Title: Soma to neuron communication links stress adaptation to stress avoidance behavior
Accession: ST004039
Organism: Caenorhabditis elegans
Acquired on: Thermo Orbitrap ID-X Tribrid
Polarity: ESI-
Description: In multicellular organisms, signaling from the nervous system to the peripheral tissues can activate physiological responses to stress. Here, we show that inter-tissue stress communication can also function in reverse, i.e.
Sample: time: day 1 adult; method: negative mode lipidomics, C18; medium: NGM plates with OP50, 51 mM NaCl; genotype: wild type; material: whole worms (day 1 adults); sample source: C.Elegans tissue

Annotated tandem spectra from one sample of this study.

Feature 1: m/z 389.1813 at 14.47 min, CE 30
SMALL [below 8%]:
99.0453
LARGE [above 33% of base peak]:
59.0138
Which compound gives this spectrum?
The ion is C18H29O9-.

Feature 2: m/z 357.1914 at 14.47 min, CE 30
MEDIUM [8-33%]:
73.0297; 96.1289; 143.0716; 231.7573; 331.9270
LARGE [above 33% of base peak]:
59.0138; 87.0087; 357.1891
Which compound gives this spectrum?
The ion is C18H29O7-.

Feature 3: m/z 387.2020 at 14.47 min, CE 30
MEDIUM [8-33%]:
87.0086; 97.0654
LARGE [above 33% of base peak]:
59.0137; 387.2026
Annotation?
The ion is C19H31O8-.

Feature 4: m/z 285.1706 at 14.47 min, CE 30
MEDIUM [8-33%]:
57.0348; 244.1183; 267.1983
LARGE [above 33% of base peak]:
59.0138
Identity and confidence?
The ion is C15H25O5-.

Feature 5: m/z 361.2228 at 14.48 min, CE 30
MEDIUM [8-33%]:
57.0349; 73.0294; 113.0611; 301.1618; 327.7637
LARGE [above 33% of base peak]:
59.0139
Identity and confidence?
The ion is C18H33O7-.

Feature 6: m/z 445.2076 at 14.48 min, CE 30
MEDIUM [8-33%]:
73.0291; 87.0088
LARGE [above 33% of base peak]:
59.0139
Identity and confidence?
The ion is C21H33O10-.

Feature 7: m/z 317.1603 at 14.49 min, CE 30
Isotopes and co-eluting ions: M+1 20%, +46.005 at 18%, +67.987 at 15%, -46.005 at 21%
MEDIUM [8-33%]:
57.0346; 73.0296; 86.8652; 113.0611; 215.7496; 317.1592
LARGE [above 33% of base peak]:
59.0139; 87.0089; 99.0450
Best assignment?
The ion is C15H25O7-.

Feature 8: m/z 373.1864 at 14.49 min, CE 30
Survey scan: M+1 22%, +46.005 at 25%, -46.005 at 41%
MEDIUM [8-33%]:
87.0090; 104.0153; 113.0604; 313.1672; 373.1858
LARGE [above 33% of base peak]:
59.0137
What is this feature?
The ion is C18H29O8-.

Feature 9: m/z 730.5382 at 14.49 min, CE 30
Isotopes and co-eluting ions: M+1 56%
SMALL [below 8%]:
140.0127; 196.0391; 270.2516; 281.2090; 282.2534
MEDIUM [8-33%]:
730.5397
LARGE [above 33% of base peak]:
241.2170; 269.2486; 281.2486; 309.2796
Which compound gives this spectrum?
PE 35:1, C40H78NO8P, [M-H]-; phosphatidylethanolamine by its class-specific fragments.

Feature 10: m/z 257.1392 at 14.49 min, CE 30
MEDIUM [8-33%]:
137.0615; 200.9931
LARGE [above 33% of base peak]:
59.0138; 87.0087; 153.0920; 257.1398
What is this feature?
The ion is C13H21O5-.

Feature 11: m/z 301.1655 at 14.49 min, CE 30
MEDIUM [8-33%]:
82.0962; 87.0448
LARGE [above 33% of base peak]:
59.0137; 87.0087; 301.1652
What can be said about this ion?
The ion is C15H25O6-.

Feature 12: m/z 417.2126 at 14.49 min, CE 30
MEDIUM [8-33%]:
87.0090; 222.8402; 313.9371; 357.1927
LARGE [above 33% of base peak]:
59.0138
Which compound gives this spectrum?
The ion is C20H33O9-.

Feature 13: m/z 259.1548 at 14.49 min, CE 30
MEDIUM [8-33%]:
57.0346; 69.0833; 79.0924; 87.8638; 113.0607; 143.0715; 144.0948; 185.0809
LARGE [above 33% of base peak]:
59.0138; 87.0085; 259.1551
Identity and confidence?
The ion is C13H23O5-.

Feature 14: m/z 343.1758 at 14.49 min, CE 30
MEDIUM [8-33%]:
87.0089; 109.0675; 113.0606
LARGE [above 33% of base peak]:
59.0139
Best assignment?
The ion is C17H27O7-.

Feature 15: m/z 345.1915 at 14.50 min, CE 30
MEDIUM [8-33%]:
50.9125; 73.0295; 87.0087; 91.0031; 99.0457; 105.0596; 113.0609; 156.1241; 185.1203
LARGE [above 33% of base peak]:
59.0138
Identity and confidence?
The ion is C17H29O7-.

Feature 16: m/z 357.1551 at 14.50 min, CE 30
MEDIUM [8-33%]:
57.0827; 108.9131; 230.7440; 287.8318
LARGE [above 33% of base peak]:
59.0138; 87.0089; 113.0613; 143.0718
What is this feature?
The ion is C17H25O8-.

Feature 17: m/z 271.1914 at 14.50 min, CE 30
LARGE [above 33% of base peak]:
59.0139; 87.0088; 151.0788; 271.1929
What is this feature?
The ion is C15H27O4-.

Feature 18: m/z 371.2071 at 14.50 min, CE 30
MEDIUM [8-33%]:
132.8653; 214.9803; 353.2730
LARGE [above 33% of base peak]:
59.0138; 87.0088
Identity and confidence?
The ion is C19H31O7-.

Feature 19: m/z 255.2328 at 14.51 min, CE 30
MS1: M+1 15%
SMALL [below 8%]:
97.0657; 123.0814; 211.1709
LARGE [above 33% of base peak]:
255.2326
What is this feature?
The ion is C16H31O2-. May be an in-source fragment.

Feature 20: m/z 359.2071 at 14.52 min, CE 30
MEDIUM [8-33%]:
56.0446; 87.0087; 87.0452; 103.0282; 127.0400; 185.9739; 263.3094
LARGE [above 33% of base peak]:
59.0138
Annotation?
The ion is C18H31O7-.

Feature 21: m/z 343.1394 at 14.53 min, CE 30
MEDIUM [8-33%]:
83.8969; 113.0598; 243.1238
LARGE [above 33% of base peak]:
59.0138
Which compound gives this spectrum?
The ion is C16H23O8-.

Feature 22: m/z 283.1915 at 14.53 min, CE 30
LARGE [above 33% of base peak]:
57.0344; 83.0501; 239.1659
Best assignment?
The ion is C16H27O4-.

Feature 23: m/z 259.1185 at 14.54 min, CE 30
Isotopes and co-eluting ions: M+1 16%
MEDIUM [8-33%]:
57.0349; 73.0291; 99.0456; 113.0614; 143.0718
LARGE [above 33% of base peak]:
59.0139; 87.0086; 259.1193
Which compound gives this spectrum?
The ion is C12H19O6-.

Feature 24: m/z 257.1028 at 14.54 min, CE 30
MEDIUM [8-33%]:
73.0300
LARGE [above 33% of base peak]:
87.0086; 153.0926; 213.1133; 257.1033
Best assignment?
The ion is C12H17O6-.

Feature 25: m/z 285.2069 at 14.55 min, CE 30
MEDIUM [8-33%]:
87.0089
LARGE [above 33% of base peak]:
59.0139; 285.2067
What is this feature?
The ion is C16H29O4-.

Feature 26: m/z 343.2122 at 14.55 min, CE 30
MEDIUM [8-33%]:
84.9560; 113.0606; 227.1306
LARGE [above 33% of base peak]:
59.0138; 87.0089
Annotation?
The ion is C18H31O6-.

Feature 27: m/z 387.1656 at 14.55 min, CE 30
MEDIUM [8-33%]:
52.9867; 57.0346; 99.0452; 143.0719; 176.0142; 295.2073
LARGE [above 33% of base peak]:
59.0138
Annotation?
The ion is C18H27O9-.

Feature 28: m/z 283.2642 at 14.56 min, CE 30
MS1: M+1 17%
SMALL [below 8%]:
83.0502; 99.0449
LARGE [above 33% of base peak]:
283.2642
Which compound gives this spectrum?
The ion is C18H35O2-. Likely class: Fatty Acyls. May be an in-source fragment.

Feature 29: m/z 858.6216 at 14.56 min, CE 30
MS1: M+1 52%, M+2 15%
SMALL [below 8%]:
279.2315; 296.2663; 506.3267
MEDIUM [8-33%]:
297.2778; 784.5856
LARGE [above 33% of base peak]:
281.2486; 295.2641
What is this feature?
phosphatidylcholine; PC 18:1_19:1; C45H86NO8P; [M+CH3COO]-.

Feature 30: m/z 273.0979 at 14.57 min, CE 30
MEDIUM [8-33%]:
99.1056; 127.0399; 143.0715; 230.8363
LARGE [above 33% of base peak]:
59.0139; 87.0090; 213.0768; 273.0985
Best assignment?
The ion is C12H17O7-.
